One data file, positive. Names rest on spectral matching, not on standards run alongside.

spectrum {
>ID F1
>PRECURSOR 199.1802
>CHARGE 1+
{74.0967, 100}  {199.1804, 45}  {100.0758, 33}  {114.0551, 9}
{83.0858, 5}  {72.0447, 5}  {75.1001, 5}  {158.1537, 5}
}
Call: Main product ions: 100.0758 C5H10NO+, 74.0967 C4H12N+. C11H23N2O+; most likely C11H22N2O as [M+H]+. No structure assigned. Likely class: Organic carbonic acids and derivatives. Elutes at 23.1 min.
Chance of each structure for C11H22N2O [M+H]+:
- 3-cyclohexyl-1,1-diethylurea, CCN(CC)C(=O)NC1CCCCC1 0.20
- other 0.80

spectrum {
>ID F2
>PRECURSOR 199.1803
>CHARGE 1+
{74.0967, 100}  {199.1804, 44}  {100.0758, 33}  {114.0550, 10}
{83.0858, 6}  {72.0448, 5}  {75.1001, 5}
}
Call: Peaks explained: 100.0758 C5H10NO+, 83.0858 C6H11+, 74.0967 C4H12N+, 72.0448 C3H6NO+. C11H23N2O+; most likely C11H22N2O as [M+H]+. No structure assigned. Likely class: Organic carbonic acids and derivatives. Elutes at 23.2 min.
Chance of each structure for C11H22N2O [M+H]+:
- 3-cyclohexyl-1,1-diethylurea, CCN(CC)C(=O)NC1CCCCC1 0.20
- other 0.80

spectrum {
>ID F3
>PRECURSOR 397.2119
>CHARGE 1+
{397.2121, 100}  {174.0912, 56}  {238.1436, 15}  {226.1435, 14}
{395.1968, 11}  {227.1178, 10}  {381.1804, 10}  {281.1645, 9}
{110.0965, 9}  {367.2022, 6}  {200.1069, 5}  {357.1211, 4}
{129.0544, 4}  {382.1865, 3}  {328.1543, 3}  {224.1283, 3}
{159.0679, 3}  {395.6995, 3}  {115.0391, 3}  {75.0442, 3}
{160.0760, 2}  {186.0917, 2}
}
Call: Fragments: 238.1436 C13H20NO3+, 174.0912 C11H12NO+. C23H29N2O4+; most likely C23H28N2O4 as [M+H]+. No structure assigned. Elutes at 23.0 min.
Chance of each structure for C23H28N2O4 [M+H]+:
- Paynantheine, C=CC1CN2CCc3c([nH]c4cccc(OC)c34)C2CC1C(=COC)C(=O)OC 0.46
- other 0.54

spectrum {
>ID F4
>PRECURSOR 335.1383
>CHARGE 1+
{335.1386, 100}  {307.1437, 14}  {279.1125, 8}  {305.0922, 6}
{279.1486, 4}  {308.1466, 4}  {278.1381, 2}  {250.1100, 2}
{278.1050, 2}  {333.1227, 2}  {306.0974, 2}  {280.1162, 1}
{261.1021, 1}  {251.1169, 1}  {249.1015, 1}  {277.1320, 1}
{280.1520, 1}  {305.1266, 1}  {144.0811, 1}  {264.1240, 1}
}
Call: Main product ions: 307.1437 C19H19N2O2+, 279.1125 C17H15N2O2+. C20H19N2O3+; most likely C20H18N2O3 as [M+H]+. No structure assigned. Elutes at 23.2 min.

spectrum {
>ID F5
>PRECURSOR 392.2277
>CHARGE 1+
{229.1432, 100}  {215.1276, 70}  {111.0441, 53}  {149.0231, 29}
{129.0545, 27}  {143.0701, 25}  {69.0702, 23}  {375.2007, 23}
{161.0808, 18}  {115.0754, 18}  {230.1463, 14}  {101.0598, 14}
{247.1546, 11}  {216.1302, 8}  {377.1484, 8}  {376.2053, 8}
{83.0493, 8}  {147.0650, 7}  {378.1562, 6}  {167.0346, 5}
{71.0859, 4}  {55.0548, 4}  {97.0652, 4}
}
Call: Main product ions: 229.1432 C12H21O4+, 215.1276 C11H19O4+, 111.0441 C6H7O2+. C18H34NO8+; most likely C18H30O8 as [M+NH4]+. No structure assigned. Likely class: Carboxylic acids and derivatives. Elutes at 23.2 min.
Chance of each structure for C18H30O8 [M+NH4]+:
- CC(C)(COC(=O)CCCCCC(=O)O)COC(=O)CCCCC(=O)O (in silico) 0.15
- other 0.85

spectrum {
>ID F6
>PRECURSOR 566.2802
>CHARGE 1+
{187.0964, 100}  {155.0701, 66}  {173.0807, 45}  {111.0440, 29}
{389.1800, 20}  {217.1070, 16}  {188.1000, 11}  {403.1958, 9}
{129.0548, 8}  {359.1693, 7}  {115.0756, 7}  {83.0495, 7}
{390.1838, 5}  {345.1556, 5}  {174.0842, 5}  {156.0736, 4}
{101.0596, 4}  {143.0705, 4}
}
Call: Fragments: 389.1800 C18H29O9+, 217.1070 C10H17O5+, 187.0964 C9H15O4+, 173.0807 C8H13O4+, 155.0701 C8H11O3+, 111.0440 C6H7O2+. C25H44NO13+; most likely C25H40O13 as [M+NH4]+. No structure assigned. Elutes at 22.9 min.

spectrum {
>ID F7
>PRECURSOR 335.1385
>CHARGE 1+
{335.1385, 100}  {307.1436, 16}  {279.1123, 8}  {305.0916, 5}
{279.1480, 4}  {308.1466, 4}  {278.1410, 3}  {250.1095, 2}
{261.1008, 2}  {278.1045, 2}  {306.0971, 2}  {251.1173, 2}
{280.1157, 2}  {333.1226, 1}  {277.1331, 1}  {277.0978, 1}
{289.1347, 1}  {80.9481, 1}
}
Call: Peaks explained: 307.1436 C19H19N2O2+, 305.0916 C18H13N2O3+, 279.1123 C17H15N2O2+. C20H19N2O3+; most likely C20H18N2O3 as [M+H]+. No structure assigned. Elutes at 23.2 min.

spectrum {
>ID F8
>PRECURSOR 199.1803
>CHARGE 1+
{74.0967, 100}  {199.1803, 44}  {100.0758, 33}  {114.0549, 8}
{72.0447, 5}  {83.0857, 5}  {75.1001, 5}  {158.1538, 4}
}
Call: Fragments: 100.0758 C5H10NO+, 74.0967 C4H12N+. C11H23N2O+; most likely C11H22N2O as [M+H]+. No structure assigned. Likely class: Organic carbonic acids and derivatives. Elutes at 23.0 min.
Chance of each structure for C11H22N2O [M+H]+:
- 3-cyclohexyl-1,1-diethylurea, CCN(CC)C(=O)NC1CCCCC1 0.20
- other 0.80

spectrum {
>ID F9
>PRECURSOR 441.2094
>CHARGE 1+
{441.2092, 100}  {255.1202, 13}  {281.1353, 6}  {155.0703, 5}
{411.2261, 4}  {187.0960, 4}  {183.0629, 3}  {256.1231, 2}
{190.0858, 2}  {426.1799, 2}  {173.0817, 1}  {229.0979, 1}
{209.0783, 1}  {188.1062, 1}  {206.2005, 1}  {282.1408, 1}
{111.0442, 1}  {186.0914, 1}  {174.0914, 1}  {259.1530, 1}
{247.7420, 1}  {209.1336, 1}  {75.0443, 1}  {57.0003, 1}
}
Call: C20H34NaO9+; most likely C20H34O9 as [M+Na]+. No structure assigned. This ion alone may not settle the call. Elutes at 23.3 min.

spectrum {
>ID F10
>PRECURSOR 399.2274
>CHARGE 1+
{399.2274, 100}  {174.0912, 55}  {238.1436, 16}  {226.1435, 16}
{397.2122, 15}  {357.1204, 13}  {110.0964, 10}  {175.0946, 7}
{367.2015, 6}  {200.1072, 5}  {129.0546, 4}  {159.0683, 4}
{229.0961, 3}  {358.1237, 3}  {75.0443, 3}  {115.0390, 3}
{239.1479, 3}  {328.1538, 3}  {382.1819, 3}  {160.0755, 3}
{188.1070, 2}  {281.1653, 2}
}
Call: Fragment formulas: 238.1436 C13H20NO3+, 174.0912 C11H12NO+. C23H30N2O4, [M+H]+: Mitragynine or an isomer (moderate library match). CCC1CN2CCc3c([nH]c4cccc(OC)c34)C2CC1C(=COC)C(=O)OC. Compound class: Alkaloids and derivatives > Corynanthean-type alkaloids. Elutes at 23.2 min.

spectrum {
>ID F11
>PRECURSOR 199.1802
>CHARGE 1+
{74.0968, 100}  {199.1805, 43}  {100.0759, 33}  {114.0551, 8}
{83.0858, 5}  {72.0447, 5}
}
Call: Peaks explained: 100.0759 C5H10NO+, 74.0968 C4H12N+. C11H23N2O+; most likely C11H22N2O as [M+H]+. No structure assigned. Likely class: Organic carbonic acids and derivatives. Elutes at 23.1 min.
Chance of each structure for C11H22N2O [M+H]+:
- 3-cyclohexyl-1,1-diethylurea, CCN(CC)C(=O)NC1CCCCC1 0.20
- other 0.80

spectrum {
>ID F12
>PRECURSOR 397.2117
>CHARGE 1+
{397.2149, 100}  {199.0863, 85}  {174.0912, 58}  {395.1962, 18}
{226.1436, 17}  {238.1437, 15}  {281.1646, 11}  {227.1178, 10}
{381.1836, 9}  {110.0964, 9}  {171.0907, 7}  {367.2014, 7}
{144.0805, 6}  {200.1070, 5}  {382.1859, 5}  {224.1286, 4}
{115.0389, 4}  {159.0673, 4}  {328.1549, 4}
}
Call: Main product ions: 238.1437 C13H20NO3+, 226.1436 C12H20NO3+, 199.0863 C12H11N2O+, 174.0912 C11H12NO+. C23H29N2O4+; most likely C23H28N2O4 as [M+H]+. No structure assigned. Elutes at 23.3 min.
Chance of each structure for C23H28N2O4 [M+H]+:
- Paynantheine, C=CC1CN2CCc3c([nH]c4cccc(OC)c34)C2CC1C(=COC)C(=O)OC 0.44
- other 0.56

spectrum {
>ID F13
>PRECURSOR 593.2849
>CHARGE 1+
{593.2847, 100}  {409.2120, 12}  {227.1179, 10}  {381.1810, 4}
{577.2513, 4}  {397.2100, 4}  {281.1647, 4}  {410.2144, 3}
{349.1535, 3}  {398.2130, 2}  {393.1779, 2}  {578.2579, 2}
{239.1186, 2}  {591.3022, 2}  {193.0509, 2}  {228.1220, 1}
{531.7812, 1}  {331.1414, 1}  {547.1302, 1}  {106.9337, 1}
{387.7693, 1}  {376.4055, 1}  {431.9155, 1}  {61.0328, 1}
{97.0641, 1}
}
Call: Unknown. Elutes at 23.0 min.

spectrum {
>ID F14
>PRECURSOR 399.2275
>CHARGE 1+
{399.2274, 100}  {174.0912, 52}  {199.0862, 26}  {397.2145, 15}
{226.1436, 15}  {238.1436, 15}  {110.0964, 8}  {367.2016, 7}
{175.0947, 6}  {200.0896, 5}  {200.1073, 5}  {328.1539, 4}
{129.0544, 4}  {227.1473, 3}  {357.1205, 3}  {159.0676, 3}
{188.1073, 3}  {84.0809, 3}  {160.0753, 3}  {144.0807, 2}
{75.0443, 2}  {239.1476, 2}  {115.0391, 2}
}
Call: Neutral losses: CH4O (methanol) to 367.2016. Formula C23H30N2O4, ion [M+H]+. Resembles Mitragynine (CCC1CN2CCc3c([nH]c4cccc(OC)c34)C2CC1C(=COC)C(=O)OC) but not peak for peak; possibly an isomer. Class: Alkaloids and derivatives > Corynanthean-type alkaloids. Elutes at 23.2 min.

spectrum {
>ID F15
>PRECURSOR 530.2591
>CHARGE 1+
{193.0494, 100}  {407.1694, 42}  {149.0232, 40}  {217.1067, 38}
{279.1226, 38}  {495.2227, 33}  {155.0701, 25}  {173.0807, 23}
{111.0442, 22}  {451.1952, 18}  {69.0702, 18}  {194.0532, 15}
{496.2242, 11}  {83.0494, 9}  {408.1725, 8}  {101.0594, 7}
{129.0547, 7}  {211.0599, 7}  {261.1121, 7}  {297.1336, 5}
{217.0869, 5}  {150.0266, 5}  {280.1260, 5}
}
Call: C25H40NO11+; most likely C25H36O11 as [M+NH4]+. No structure assigned. Elutes at 23.0 min.

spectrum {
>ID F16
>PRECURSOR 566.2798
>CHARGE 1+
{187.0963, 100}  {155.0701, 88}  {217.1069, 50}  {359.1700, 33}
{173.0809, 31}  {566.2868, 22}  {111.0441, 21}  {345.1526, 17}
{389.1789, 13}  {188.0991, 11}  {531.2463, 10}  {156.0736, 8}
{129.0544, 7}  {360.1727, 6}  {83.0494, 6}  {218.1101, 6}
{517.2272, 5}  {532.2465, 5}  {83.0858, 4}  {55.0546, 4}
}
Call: Main product ions: 217.1069 C10H17O5+, 187.0963 C9H15O4+, 155.0701 C8H11O3+. C25H44NO13+; most likely C25H40O13 as [M+NH4]+. No structure assigned. Elutes at 23.1 min.

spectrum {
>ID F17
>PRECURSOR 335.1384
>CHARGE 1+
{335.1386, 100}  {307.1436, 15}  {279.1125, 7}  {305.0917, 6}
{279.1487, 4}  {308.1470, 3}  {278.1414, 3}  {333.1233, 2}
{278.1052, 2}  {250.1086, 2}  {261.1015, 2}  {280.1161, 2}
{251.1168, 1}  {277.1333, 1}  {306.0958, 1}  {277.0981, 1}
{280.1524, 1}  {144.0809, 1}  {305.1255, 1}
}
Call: Fragment formulas: 307.1436 C19H19N2O2+, 279.1125 C17H15N2O2+. C20H19N2O3+; most likely C20H18N2O3 as [M+H]+. No structure assigned. Elutes at 23.0 min.

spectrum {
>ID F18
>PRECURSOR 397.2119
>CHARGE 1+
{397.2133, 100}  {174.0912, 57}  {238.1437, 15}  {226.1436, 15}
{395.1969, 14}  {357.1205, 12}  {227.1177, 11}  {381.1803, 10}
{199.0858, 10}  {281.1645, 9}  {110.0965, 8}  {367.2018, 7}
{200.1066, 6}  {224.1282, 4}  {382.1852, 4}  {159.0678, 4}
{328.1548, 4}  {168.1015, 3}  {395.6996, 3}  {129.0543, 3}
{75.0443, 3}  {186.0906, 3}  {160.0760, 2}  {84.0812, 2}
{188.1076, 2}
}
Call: Fragments: 238.1437 C13H20NO3+, 227.1177 C14H15N2O+, 226.1436 C12H20NO3+, 174.0912 C11H12NO+. C23H29N2O4+; most likely C23H28N2O4 as [M+H]+. No structure assigned. Elutes at 23.2 min.
Chance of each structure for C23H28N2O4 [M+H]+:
- Paynantheine, C=CC1CN2CCc3c([nH]c4cccc(OC)c34)C2CC1C(=COC)C(=O)OC 0.46
- other 0.54

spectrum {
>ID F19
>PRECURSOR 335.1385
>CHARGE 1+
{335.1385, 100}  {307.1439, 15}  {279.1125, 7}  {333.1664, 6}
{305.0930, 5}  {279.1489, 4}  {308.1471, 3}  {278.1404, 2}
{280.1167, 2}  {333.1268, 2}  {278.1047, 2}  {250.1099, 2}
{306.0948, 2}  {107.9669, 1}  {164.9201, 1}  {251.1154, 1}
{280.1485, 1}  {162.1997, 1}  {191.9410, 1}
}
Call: Main product ions: 307.1439 C19H19N2O2+, 305.0930 C18H13N2O3+, 279.1125 C17H15N2O2+. C20H19N2O3+; most likely C20H18N2O3 as [M+H]+. No structure assigned. Elutes at 23.3 min.

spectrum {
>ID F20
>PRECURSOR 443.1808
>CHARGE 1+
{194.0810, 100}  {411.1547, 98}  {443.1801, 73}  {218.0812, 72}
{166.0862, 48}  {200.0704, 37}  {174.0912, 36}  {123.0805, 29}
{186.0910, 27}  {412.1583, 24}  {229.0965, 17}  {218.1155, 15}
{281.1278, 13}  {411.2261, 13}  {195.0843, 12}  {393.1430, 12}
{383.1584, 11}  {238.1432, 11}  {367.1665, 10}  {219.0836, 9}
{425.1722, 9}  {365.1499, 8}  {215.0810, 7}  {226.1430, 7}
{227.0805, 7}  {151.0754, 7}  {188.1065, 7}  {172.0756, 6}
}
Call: Assigned ions: 411.1547 C22H23N2O6+, 218.0812 C12H12NO3+, 194.0810 C10H12NO3+, 166.0862 C9H12NO2+. C23H27N2O7+; most likely C23H26N2O7 as [M+H]+. No structure assigned. Elutes at 23.0 min.

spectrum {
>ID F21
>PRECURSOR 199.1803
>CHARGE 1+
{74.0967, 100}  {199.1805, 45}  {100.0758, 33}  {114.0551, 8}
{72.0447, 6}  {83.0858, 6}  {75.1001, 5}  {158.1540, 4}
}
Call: Peaks explained: 100.0758 C5H10NO+, 74.0967 C4H12N+, 72.0447 C3H6NO+. C11H23N2O+; most likely C11H22N2O as [M+H]+. No structure assigned. Likely class: Organic carbonic acids and derivatives. Elutes at 23.3 min.
Chance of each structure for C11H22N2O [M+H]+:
- 3-cyclohexyl-1,1-diethylurea, CCN(CC)C(=O)NC1CCCCC1 0.20
- other 0.80

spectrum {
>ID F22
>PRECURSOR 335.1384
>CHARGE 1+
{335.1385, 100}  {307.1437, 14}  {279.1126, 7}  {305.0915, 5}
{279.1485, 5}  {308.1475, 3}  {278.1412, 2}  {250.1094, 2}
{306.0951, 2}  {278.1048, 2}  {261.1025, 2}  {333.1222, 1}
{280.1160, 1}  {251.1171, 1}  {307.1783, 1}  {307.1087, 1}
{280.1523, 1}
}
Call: Main product ions: 307.1437 C19H19N2O2+, 279.1126 C17H15N2O2+. C20H19N2O3+; most likely C20H18N2O3 as [M+H]+. No structure assigned. Elutes at 23.1 min.

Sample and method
Sample origin: Mitragyna speciosa
Mass spectrometer: Q Exactive Plus
Method: positive mode, Q Exactive Plus
Material: leaf
Strain: red vein
Project: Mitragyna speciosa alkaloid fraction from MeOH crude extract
